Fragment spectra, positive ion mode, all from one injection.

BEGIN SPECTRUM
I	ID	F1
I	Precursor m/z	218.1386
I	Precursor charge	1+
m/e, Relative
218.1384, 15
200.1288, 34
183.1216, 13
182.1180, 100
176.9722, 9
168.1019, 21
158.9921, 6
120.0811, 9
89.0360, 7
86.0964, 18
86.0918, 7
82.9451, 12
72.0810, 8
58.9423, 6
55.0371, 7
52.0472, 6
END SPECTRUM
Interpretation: The ion is C10H20NO4+. RT = 0.3 min.
Peak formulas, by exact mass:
72.0810: C4H10N+
86.0964: C5H12N+
120.0811: C8H10N+ (C2H10O4 lost)
168.1019: C9H14NO2+ (CH6O2 lost)
182.1180: C10H16NO2+ (2 H2O lost)
200.1288: C10H18NO3+ (H2O lost)
218.1384: precursor

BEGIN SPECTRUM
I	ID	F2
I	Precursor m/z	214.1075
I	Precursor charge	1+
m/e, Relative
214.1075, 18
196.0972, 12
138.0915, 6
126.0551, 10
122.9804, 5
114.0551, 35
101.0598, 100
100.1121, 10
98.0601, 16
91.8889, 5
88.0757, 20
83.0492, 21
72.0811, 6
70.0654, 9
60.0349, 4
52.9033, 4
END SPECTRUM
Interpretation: The ion is C10H16NO4+. RT = 0.5 min.
Peak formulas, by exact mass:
70.0654: C4H8N+
72.0811: C4H10N+
83.0492: C5H7O+
88.0757: C4H10NO+
98.0601: C5H8NO+
100.1121: C6H14N+
101.0598: C5H9O2+
114.0551: C5H8NO2+
126.0551: C6H8NO2+ (C4H8O2 lost)
138.0915: C8H12NO+ (C2H4O3 lost)
196.0972: C10H14NO3+ (H2O lost)
214.1075: precursor

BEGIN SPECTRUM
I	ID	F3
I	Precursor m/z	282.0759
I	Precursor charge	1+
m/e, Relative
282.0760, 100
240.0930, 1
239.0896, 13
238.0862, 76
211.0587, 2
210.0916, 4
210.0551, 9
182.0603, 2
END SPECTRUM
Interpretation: The ion is C16H12NO4+. RT = 0.5 min.
Peak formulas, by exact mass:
210.0551: C13H8NO2+ (C3H4O2 lost)
210.0916: C14H12NO+ (C2O3 lost)
238.0862: C15H12NO2+ (CO2 lost)
282.0760: precursor

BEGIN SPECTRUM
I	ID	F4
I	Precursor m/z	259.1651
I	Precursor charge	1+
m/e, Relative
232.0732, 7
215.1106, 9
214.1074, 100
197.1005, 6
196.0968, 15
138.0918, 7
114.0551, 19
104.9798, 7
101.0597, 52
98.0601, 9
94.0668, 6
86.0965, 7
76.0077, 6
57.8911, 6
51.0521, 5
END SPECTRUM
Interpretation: The ion is C12H23N2O4+. RT = 0.5 min.
Peak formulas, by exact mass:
86.0965: C5H12N+
98.0601: C5H8NO+
101.0597: C5H9O2+
114.0551: C5H8NO2+
138.0918: C8H12NO+
196.0968: C10H14NO3+ (C2H9NO lost)
214.1074: C10H16NO4+ (C2H7N lost)

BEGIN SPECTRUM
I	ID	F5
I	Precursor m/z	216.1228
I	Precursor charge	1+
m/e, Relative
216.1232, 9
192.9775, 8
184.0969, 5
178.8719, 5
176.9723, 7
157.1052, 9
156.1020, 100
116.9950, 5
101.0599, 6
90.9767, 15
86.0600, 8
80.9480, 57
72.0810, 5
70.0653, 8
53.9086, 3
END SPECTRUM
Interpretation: C10H18NO4+; most likely C10H17NO4 as [M+H]+. No structure assigned. RT = 2.2 min.
Peak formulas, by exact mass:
70.0653: C4H8N+
72.0810: C4H10N+
86.0600: C4H8NO+
101.0599: C5H9O2+
156.1020: C8H14NO2+ (C2H4O2 lost)
184.0969: C9H14NO3+ (CH4O lost)
216.1232: precursor

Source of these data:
Mass spectrometer: Q Exactive
Preparation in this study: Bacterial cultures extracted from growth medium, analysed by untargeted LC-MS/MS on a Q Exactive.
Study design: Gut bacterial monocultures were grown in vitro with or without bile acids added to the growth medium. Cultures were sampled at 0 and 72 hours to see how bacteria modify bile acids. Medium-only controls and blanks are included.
Sample: run type: pooled QC
Study: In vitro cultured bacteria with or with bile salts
